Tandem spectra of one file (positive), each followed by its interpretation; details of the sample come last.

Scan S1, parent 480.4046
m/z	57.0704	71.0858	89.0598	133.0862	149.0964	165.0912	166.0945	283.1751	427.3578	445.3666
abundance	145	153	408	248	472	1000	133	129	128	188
ann	C4H9+	C5H11+	-	-	C10H13O+	C10H13O2+	-	-	C29H47O2+ loss of 2 H2O + NH3	C29H49O3+ loss of H2O + NH3
Annotation?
Likely formula C29H50O4 ([M+NH4]+, ion C29H54NO4+). (p = 0.94). It comes off at 6.4 min.
Possible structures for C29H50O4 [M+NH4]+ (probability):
Cc1c(C)c2c(c(C)c1O)CC(O)C(C)(CCCC(C)CCCC(C)CCCC(C)CO)O2 (in silico), p=7%
Cc1c(C)c2c(c(C)c1O)CCC(C)(CCCC(C)CC(O)CC(C)CCCC(C)(C)O)O2, p=5%
Cc1c(C)c2c(c(C)c1O)CC(OO)C(C)(CCCC(C)CCCC(C)CCCC(C)C)O2, p=4%
Cc1c(C)c2c(c(C)c1O)CCC(C)(CCCC(C)CCCC(C)(O)CCCC(C)(C)O)O2, p=4%
not listed, p=80%

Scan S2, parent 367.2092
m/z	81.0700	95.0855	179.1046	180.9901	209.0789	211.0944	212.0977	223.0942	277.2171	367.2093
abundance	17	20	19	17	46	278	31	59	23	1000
ann	C6H9+	C7H11+	C9H16NaO2+ loss of C9H16O4	-	C9H14NaO4+ loss of C9H18O2	C9H16NaO4+ loss of C9H16O2	-	C10H16NaO4+ loss of C8H16O2	-	C18H32NaO6+ (precursor)
Best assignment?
The ion is C18H32NaO6+. (p = 0.90). It comes off at 4.9 min.

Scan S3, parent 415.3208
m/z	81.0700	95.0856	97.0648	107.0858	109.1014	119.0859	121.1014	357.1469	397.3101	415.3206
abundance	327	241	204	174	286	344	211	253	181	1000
ann	C6H9+	C7H11+	C6H9O+	C8H11+	C8H13+	C9H11+	C9H13+	-	C27H41O2+ loss of H2O	C27H43O3+ (precursor)
Identity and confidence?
The ion is C27H43O3+. (p = 0.99). It comes off at 5.3 min.

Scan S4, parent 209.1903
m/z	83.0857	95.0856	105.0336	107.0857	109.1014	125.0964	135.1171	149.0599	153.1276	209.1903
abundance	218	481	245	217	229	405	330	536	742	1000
ann	C6H11+ loss of C8H14O	C7H11+ loss of C7H14O	-	C8H11+ loss of C6H14O	C8H13+ loss of C6H12O	C8H13O+ loss of C6H12	C10H15+ loss of C4H10O	-	C10H17O+ loss of C4H8	C14H25O+ (precursor)
Which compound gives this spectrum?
The ion is C14H25O+. (p = 1.00). It comes off at 4.7 min.
Possible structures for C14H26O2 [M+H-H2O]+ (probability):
2,4,7,9-Tetramethyl-5-decyne-4,7-diol, CC(C)CC(C)(O)C#CC(C)(O)CC(C)C, p=30%
not listed, p=70%

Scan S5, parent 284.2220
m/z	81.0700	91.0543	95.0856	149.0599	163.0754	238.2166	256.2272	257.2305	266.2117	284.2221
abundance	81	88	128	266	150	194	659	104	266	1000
ann	C6H9+	C7H7+ loss of C9H23NO3	C7H11+ loss of C9H19NO3	C9H9O2+ loss of C7H21NO	-	C15H28NO+ loss of CH2O2	C15H30NO2+ loss of CO	-	C16H28NO2+ loss of H2O	C16H30NO3+ (precursor)
What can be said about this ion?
The ion is C16H30NO3+. (p = 0.96). It comes off at 4.7 min.

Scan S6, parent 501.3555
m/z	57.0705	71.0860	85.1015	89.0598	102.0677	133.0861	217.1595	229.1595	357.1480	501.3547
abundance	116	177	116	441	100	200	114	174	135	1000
ann	C4H9+	C5H11+	C6H13+	-	-	-	C15H21O+	C16H21O+	-	C29H50NaO5+ (precursor)
Identity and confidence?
Likely formula C29H50O5 ([M+Na]+, ion C29H50NaO5+). Another ion of the same compound would help confirm this. (p = 0.91). It comes off at 5.3 min.

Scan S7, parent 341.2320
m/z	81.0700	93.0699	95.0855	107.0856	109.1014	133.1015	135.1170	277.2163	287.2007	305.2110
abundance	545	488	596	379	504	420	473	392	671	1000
ann	C6H9+	C7H9+	C7H11+	C8H11+	C8H13+	C10H13+	C10H15+	-	C19H27O2+ loss of 3 H2O	C19H29O3+ loss of 2 H2O
Best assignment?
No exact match. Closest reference: FA 18:2;O3 ([M+H-H2O]+ 311.2217), shifted by +30.0106 (+CH2O). That gives C19H33O5+. Treat the relationship as a lead only. It comes off at 4.7 min.

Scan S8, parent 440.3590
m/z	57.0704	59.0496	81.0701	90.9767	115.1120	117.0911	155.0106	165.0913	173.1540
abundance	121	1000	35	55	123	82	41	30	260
ann	C4H9+	C3H7O+	-	-	C7H15O+	C6H13O2+	-	-	C10H21O2+
Best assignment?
Likely formula C22H46O7 ([M+NH4]+, ion C22H50NO7+). (p = 0.96). It comes off at 5.1 min.
Possible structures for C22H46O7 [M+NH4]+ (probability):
CCCCOCC(C)OCC(C)OCC(C)OCC(C)OCC(C)OCC(C)O, p=44%
CCCCOC(C)COC(C)COC(C)COC(C)COC(C)COC(C)CO, p=14%
CC(C)COC(C)COC(C)COC(C)COC(C)COC(C)COC(C)CO, p=5%
not listed, p=37%

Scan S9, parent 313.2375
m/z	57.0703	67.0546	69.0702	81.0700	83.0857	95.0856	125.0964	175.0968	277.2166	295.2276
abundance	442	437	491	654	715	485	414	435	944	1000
ann	C4H9+	C5H7+	C5H9+	C6H9+	C6H11+	C7H11+	C8H13O+ loss of C10H20O3	-	C18H29O2+ loss of 2 H2O	C18H31O3+ loss of H2O
What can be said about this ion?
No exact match. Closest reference: 8-hydroxy-8-(3-octyloxiran-2-yl)octanoic acid, CCCCCCCCC1OC1C(O)CCCCCCC(=O)O ([M+H-H2O]+ 297.2424), shifted by +15.9949 (+O). Ion formula C18H33O4+. The link is tentative. It comes off at 4.9 min.

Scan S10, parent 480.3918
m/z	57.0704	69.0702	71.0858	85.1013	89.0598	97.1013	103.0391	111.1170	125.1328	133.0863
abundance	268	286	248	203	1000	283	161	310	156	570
ann	C4H9+	C5H9+	C5H11+	C6H13+	-	C7H13+	C4H7O3+	C8H15+	C9H17+	-
Best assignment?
Likely formula C25H50O7 ([M+NH4]+, ion C25H54NO7+). Likely class: Organooxygen compounds. (p = 0.97). It comes off at 5.8 min.

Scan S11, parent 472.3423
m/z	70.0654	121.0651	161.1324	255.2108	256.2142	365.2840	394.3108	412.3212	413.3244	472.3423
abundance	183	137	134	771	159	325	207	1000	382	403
ann	C4H8N+	C8H9O+	C12H17+	C19H27+	-	C26H37O+ loss of C3H9NO3	C27H40NO+ loss of C2H6O3	C27H42NO2+ loss of C2H4O2	-	C29H46NO4+ (precursor)
Annotation?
The ion is C29H46NO4+. (p = 1.00). It comes off at 5.2 min.

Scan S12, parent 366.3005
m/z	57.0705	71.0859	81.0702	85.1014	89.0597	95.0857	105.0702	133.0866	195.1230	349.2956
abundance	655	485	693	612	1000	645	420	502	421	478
ann	C4H9+	C5H11+	C6H9+	C6H13+	-	C7H11+	C8H9+	-	-	-
What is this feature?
The ion is C22H40NO3+. (p = 0.99). It comes off at 5.4 min.

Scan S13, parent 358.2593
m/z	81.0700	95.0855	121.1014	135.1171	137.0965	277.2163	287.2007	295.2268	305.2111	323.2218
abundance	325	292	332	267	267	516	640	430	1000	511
ann	C6H9+	C7H11+	C9H13+	C10H15+	C9H13O+	C18H29O2+ loss of CH7NO3	C19H27O2+ loss of H9NO3	C18H31O3+ loss of CH5NO2	C19H29O3+ loss of 2 H2O + NH3	C19H31O4+ loss of H2O + NH3
Annotation?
Likely formula C19H32O5 ([M+NH4]+, ion C19H36NO5+). (p = 0.97). It comes off at 4.7 min.

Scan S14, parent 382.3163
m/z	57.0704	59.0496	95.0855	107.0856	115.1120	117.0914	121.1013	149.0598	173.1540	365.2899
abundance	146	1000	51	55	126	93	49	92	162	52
ann	C4H9+	C3H7O+	C7H11+	C8H11+	C7H15O+	C6H13O2+	C9H13+	-	C10H21O2+	C19H41O6+ loss of NH3
What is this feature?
Likely formula C19H40O6 ([M+NH4]+, ion C19H44NO6+). (p = 0.95). It comes off at 4.8 min.
Possible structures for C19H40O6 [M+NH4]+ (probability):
5,8,11,14-tetramethyl-4,7,10,13,16-pentaoxaicosan-2-ol, CCCCOCC(C)OCC(C)OCC(C)OCC(C)OCC(C)O, p=21%
CCCCOC(C)COC(C)COC(C)COC(C)COC(C)CO, p=10%
CC(C)COC(C)COC(C)COC(C)COC(C)COC(C)CO, p=6%
not listed, p=63%

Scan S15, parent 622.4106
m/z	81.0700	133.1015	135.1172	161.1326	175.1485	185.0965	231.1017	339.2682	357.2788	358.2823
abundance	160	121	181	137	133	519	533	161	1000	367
ann	C6H9+	C10H13+	C10H15+	C12H17+	C13H19+	C13H13O+	C14H15O3+	C24H35O+	C24H37O2+	-
What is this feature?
Likely formula C38H52O6 ([M+NH4]+, ion C38H56NO6+). (p = 0.94). It comes off at 6.9 min.
Possible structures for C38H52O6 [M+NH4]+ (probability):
COc1ccc2cc(C(C)C(=O)OC3CCC4(C)C(C3)CC(O)C3C4CCC4(C)C(C(C)CCC(=O)O)CCC34)ccc2c1 (in silico), p=9%
COc1ccc2cc(C(C)C(=O)OC3CCC4(C)C(CCC5C4CC(O)C4(C)C(C(C)CCC(=O)O)CCC54)C3)ccc2c1 (in silico), p=3%
not listed, p=88%

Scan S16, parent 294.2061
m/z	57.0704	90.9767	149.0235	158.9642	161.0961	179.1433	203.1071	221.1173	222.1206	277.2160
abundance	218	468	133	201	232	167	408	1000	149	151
ann	C4H9+	-	C8H5O3+ loss of C9H23N	-	C11H13O+ loss of C6H15NO2	C12H19O+ loss of C5H9NO2	-	C13H17O3+ loss of C4H11N	-	-
Identity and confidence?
Likely formula C17H24O3 ([M+NH4]+, ion C17H28NO3+). (p = 0.97). It comes off at 5.5 min.

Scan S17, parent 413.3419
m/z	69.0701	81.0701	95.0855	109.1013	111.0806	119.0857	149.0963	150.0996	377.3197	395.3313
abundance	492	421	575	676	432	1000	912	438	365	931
ann	C5H9+	C6H9+	C7H11+	C8H13+	C7H11O+	C9H11+	C10H13O+	-	C28H41+ loss of 2 H2O	C28H43O+ loss of H2O
Best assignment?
Likely formula C28H44O2 ([M+H]+, ion C28H45O2+). (p = 0.85). It comes off at 7.0 min.

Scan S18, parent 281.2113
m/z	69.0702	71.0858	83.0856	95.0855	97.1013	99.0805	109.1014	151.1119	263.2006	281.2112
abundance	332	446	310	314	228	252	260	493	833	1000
ann	C5H9+	C5H11+	C6H11+ loss of C11H18O3	C7H11+ loss of C10H18O3	C7H13+ loss of C10H16O3	-	C8H13+ loss of C9H16O3	C10H15O+ loss of C7H14O2	C17H27O2+ loss of H2O	C17H29O3+ (precursor)
Best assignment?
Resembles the [M+H-2H2O]+ spectrum of FA 18:2;O3 (m/z 293.2111); the precursor differs by -C. Ion formula C17H29O3+. The formula is firmer than the structure. It comes off at 4.9 min.

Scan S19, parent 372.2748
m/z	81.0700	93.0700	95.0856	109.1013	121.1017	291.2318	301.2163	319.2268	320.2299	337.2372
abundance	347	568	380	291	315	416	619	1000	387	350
ann	C6H9+	C7H9+	C7H11+	C8H13+	C9H13+	C19H31O2+ loss of CH7NO3	C20H29O2+ loss of H9NO3	C20H31O3+ loss of 2 H2O + NH3	-	C20H33O4+ loss of H2O + NH3
Annotation?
Likely formula C20H34O5 ([M+NH4]+, ion C20H38NO5+). (p = 0.95). It comes off at 4.9 min.

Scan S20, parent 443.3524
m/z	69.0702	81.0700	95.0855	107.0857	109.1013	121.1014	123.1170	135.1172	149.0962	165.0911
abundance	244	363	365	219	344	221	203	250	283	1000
ann	C5H9+	C6H9+	C7H11+	C8H11+	C8H13+	C9H13+	C9H15+	C10H15+	C10H13O+	C10H13O2+
Identity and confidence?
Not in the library, but it fragments like 11-oxo-alpha-amyrin (CC1CCC2(C)CCC3(C)C(=CC(=O)C4C5(C)CCC(O)C(C)(C)C5CCC43C)C2C1C) offset by +1.9793 = +O -CH2. That gives C29H46O3 ([M+H]+). Treat the relationship as a lead only. It comes off at 6.7 min.

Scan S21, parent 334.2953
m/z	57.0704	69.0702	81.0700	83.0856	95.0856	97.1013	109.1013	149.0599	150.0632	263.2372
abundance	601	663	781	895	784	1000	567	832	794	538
ann	C4H9+	C5H9+	C6H9+	C6H11+	C7H11+	C7H13+	C8H13+	-	-	C18H31O+ loss of H9NO3
Which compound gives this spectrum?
[M+NH4]+ of C18H36O4. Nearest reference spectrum 9,10-Dihydroxystearic acid, CCCCCCCCC(O)C(O)CCCCCCCC(=O)O; the fit is partial, so an isomer is as likely. In shorthand, FA 18:0;O2. Chain, branch and double-bond positions are not determined. It comes off at 5.1 min.

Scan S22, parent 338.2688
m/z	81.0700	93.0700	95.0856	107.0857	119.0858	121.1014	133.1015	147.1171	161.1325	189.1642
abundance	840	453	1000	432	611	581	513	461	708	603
ann	C6H9+	C7H9+	C7H11+	C8H11+	C9H11+	C9H13+	C10H13+	C11H15+ loss of C9H21NO3	C12H17+ loss of C8H19NO3	C14H21+ loss of C6H15NO3
Identity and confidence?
The ion is C20H36NO3+. (p = 1.00). It comes off at 5.4 min.

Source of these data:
Species: Homo sapiens
Mass spectrometer: Q Exactive
Study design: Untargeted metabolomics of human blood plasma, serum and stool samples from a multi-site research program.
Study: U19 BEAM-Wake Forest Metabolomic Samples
Keywords: Serum, Plasma, Fecal
Accession: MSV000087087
